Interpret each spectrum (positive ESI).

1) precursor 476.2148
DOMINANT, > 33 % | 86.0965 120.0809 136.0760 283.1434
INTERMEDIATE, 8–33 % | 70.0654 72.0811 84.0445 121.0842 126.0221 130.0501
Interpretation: C27H30N3O5+; most likely C27H29N3O5 as [M+H]+. No structure assigned. Eluted at 3.0 min.
Ranked candidates for C27H29N3O5 [M+H]+: Phe-Tyr-Phe, NC(Cc1ccccc1)C(=O)NC(Cc1ccc(O)cc1)C(=O)NC(Cc1ccccc1)C(=O)O (49%) | Tyr-Phe-Phe, NC(Cc1ccc(O)cc1)C(=O)NC(Cc1ccccc1)C(=O)NC(Cc1ccccc1)C(=O)O (13%) | Phe-Phe-Tyr, NC(Cc1ccccc1)C(=O)NC(Cc1ccccc1)C(=O)NC(Cc1ccc(O)cc1)C(=O)O (11%) | other (27%)

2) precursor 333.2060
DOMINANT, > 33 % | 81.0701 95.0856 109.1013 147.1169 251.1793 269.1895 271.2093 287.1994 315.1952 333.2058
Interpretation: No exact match. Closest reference: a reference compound, C=CC1(C)CC(O)C2(CCC3C(C)(C(=O)O)CCCC3(C)C2=O)C1 ([M+H]+ 335.2217), shifted by -2.0157 (-H2). Ion C20H29O4+, neutral C20H28O4. The link is tentative. Eluted at 3.6 min.

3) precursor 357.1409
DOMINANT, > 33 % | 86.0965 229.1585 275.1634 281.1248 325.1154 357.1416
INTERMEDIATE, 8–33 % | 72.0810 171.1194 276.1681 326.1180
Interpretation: C17H22N2NaO5+; most likely C17H22N2O5 as [M+Na]+. No structure assigned. This ion alone may not settle the call. Eluted at 3.1 min.

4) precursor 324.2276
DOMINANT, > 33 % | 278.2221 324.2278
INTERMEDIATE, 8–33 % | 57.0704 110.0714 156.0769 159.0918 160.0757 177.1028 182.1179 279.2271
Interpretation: C17H30N3O3+; most likely C17H29N3O3 as [M+H]+. No structure assigned. Class: Carboxylic acids and derivatives. Eluted at 3.0 min.
Ranked candidates for C17H29N3O3 [M+H]+: His-C11:0, CCCCCCCCCCC(=O)NC(Cc1ncc[nH]1)C(=O)O (15%) | 3-(1H-imidazol-5-yl)-2-(undecanoylamino)propanoic acid, CCCCCCCCCCC(=O)NC(Cc1cnc[nH]1)C(=O)O (in silico) (3%) | other (82%)

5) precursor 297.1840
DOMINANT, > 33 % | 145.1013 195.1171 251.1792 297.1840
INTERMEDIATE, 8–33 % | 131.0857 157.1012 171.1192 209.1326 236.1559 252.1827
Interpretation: Composition C18H26NaO2+; not identified further. This ion alone may not settle the call. Eluted at 3.9 min.

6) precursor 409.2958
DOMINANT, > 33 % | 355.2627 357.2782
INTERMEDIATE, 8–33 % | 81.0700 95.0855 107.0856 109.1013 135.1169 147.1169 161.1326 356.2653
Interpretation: C24H40O5, [M+H]+: cholic acid or an isomer (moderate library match). CC(CCC(=O)O)C1CCC2C3C(O)CC4CC(O)CCC4(C)C3CC(O)C12C Alternative with the same formula: Muricholic acid (CC(CCC(=O)O)C1CCC2C3C(O)C(O)C4CC(O)CCC4(C)C3CCC12C). Belongs to Steroids and steroid derivatives. Eluted at 4.5 min.

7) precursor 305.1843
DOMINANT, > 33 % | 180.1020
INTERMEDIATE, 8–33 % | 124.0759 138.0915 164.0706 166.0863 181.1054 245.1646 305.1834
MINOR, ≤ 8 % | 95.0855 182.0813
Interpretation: Composition C17H25N2O3+; not identified further. Eluted at 3.0 min.

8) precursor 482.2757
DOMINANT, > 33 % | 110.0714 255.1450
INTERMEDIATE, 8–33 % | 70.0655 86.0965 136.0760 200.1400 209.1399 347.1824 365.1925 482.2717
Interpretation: C21H36N7O6+; most likely C21H35N7O6 as [M+H]+. No structure assigned. Class: Polypeptides. Eluted at 1.7 min.
Ranked candidates for C21H35N7O6 [M+H]+: CCC(C)C(NC(=O)C(N)CC(N)=O)C(=O)NC(Cc1cnc[nH]1)C(=O)NC(C(=O)O)C(C)C (in silico) (7%) | CC(C)CC(NC(=O)C(N)CC(N)=O)C(=O)NC(Cc1cnc[nH]1)C(=O)NC(C(=O)O)C(C)C (in silico) (6%) | other (87%)

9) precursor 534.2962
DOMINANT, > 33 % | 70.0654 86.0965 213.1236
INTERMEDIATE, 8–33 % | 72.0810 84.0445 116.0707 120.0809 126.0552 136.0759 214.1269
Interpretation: C26H40N5O7+; most likely C26H39N5O7 as [M+H]+. No structure assigned. Eluted at 2.3 min.

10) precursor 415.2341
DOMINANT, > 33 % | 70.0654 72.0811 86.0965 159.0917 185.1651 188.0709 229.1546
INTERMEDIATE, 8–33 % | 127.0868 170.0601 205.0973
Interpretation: C22H31N4O4+; most likely C22H30N4O4 as [M+H]+. No structure assigned. Eluted at 2.8 min.

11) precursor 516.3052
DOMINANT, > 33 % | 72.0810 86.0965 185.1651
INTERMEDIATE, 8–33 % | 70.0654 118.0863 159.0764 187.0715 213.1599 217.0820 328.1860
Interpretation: C23H42N5O8+; most likely C23H41N5O8 as [M+H]+. No structure assigned. Eluted at 2.1 min.

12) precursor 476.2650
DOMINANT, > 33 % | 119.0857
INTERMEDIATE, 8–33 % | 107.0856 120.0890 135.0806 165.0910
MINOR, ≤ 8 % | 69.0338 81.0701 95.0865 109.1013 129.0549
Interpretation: Ion C26H38NO7+; neutral C26H34O7, RDBE 10; structure open. Eluted at 4.9 min.

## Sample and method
Source: Mus musculus
Acquired on: Q-Exactive
Preparation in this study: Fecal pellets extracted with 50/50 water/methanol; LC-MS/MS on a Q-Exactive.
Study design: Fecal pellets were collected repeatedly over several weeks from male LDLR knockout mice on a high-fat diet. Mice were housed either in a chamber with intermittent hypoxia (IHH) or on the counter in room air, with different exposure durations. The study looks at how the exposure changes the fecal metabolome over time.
Run details: genotype: LDLR knockout; cage: 5; medium: high-fat diet; material: feces; latitude and longitude as deposited: 32.84 N, 117.26 W; dose: 6 weeks; extract: 50/50 water/methanol; setting: In chamber; treatment: intermittent hypoxia (IHH); time: collection 2
Title: Mouse Fecal Metabolites
Tags: Mouse, Fecal, Feces
